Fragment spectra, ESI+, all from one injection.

{"spectrum_id": "F1", "precursor_mz": 304.2996, "precursor_charge": "1+", "collision_energy": 50, "moz": [58.0650, 70.0652, 91.0542, 212.2371, 304.2995], "y": [35, 5, 100, 19, 30], "annotation": ["C3H8N+", "C4H8N+", "C7H7+", "C14H30N+ (loss of C7H8)", "C21H38N+ (precursor)"]}
-> Composition C21H38N+; not identified further. Likely class: Benzene and substituted derivatives. (p = 1.00). RT = 100 s

{"spectrum_id": "F2", "precursor_mz": 166.0861, "precursor_charge": "1+", "collision_energy": 50, "moz": [103.0542, 120.0807], "y": [15, 100], "annotation": ["C8H7+ (loss of CH5NO2)", "C8H10N+ (loss of CH2O2)"]}
-> Neutral formula C9H11NO2 ([M+H]+); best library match Phenylalanine, SMILES NC(Cc1ccccc1)C(=O)O. RT = 100 s

{"spectrum_id": "F3", "precursor_mz": 154.0861, "precursor_charge": "1+", "collision_energy": 50, "moz": [55.0542, 56.0493, 70.0652, 80.0494, 81.0695, 84.0806, 96.8626, 98.0962, 108.0807, 126.0540, 126.0913, 136.0755, 142.1129, 154.0861], "y": [15, 3, 6, 4, 4, 16, 2, 6, 52, 5, 13, 18, 2, 100], "annotation": ["C4H7+ (loss of C4H5NO2)", "C3H6N+ (loss of C5H6O2)", "C4H8N+ (loss of C4H4O2)", "C5H6N+ (loss of C3H6O2)", "C6H9+ (loss of C2H3NO2)", "C5H10N+ (loss of C3H2O2)", "", "C6H12N+ (loss of C2O2)", "C7H10N+ (loss of CH2O2)", "C6H8NO2+ (loss of C2H4)", "C7H12NO+ (loss of CO)", "C8H10NO+ (loss of H2O)", "", "C8H12NO2+ (precursor)"]}
-> Composition C8H12NO2+; not identified further. (p = 1.00). RT = 100 s.
Candidates for C8H11NO2 [M+H]+, with the chance of each: 3-pyrrolidin-1-yl-2H-furan-5-one, O=C1C=C(N2CCCC2)CO1, p=0.13; none of these, p=0.87

{"spectrum_id": "F4", "precursor_mz": 151.1228, "precursor_charge": "1+", "collision_energy": 50, "moz": [52.9366, 56.0493, 57.0526, 57.0749, 61.0106, 109.0761, 110.0835, 123.0919, 136.0993, 151.1229], "y": [2, 4, 3, 3, 3, 4, 3, 9, 5, 100], "annotation": ["", "C3H6N+ (loss of C6H9N)", "", "", "", "C6H9N2+ (loss of C3H6)", "", "C7H11N2+ (loss of C2H4)", "C8H12N2+•", "C9H15N2+ (precursor)"]}
-> Composition C9H15N2+; not identified further. (p = 1.00). RT = 100 s.
Candidates for C9H14N2 [M+H]+, with the chance of each: Diethylmethyl pyrazine, CCc1ncc(C)nc1CC, p=0.20; 2-ethyl-3,5,6-trimethylpyrazine, CCc1nc(C)c(C)nc1C, p=0.03; none of these, p=0.77

{"spectrum_id": "F5", "precursor_mz": 241.1546, "precursor_charge": "1+", "collision_energy": 50, "moz": [70.0650, 72.0808, 82.0650, 86.0965, 144.1021, 195.1501], "y": [100, 8, 15, 6, 4, 8], "annotation": ["C4H8N+", "C4H10N+", "C5H8N+", "C5H12N+", "C7H14NO2+ (loss of C5H7NO)", ""]}
-> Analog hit: Pro-ile | CCC(C)C(NC(=O)C1CCCN1)C(=O)O | [M+H]+ | delta +12.0000 | +C. (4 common, 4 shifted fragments) That gives C12H20N2O3 ([M+H]+). The scaffold is a hypothesis. RT = 100 s

{"spectrum_id": "F6", "precursor_mz": 243.1338, "precursor_charge": "1+", "collision_energy": 50, "moz": [56.0494, 69.0698, 84.0443, 86.0964, 129.0658, 132.1019, 197.1283], "y": [6, 5, 92, 100, 8, 17, 17], "annotation": ["C3H6N+", "C5H9+", "C4H6NO+", "C5H12N+", "C5H9N2O2+", "C6H14NO2+", "C10H17N2O2+ (loss of CH2O2)"]}
-> Level 3: related to the [M+H]+ ion of Pyroglutamylvaline, CC(C)C(NC(=O)C1CCC(=O)N1)C(=O)O, with +CH2 (+14.0157 Da). (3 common, 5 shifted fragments) So [M+H]+ of C11H18N2O4. Likely change: one more CH2 (methylated form or homolog). Treat the relationship as a lead only. RT = 101 s

{"spectrum_id": "F7", "precursor_mz": 245.1859, "precursor_charge": "1+", "collision_energy": 50, "moz": [69.0698, 86.0963, 125.0708, 181.0971], "y": [5, 100, 4, 14], "annotation": ["C5H9+", "C5H12N+", "C6H9N2O+", ""]}
-> Composition C12H25N2O3+; not identified further. Likely class: Carboxylic acids and derivatives. (p = 1.00). RT = 102 s

{"spectrum_id": "F8", "precursor_mz": 342.2021, "precursor_charge": "1+", "collision_energy": 50, "moz": [55.0543, 69.0699, 70.0651, 71.0684, 72.0807, 73.0839, 84.0443, 85.0478, 86.0964, 87.0996, 118.0861, 119.0897, 129.0661, 132.1023, 183.1130, 183.1497, 184.1160, 184.1521, 197.1283, 198.1310, 240.2318], "y": [7, 9, 100, 23, 85, 23, 40, 9, 75, 27, 18, 10, 9, 5, 6, 8, 5, 13, 11, 14, 5], "annotation": ["C4H7+", "C5H9+", "C4H8N+", "", "C4H10N+", "", "C4H6NO+", "", "C5H12N+", "", "C5H12NO2+", "", "C5H9N2O2+", "C6H14NO2+", "C9H15N2O2+", "C10H19N2O+", "", "", "C10H17N2O2+", "", ""]}
-> Composition C16H28N3O5+; not identified further. (p = 0.94). RT = 102 s

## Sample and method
Sample origin: Escherichia coli
MS platform: Thermo Orbitrap Exploris 240
Dose: 4x MIC
Material: culture supernatant
Time: 2 h
Strain: clinical isolate
Dataset: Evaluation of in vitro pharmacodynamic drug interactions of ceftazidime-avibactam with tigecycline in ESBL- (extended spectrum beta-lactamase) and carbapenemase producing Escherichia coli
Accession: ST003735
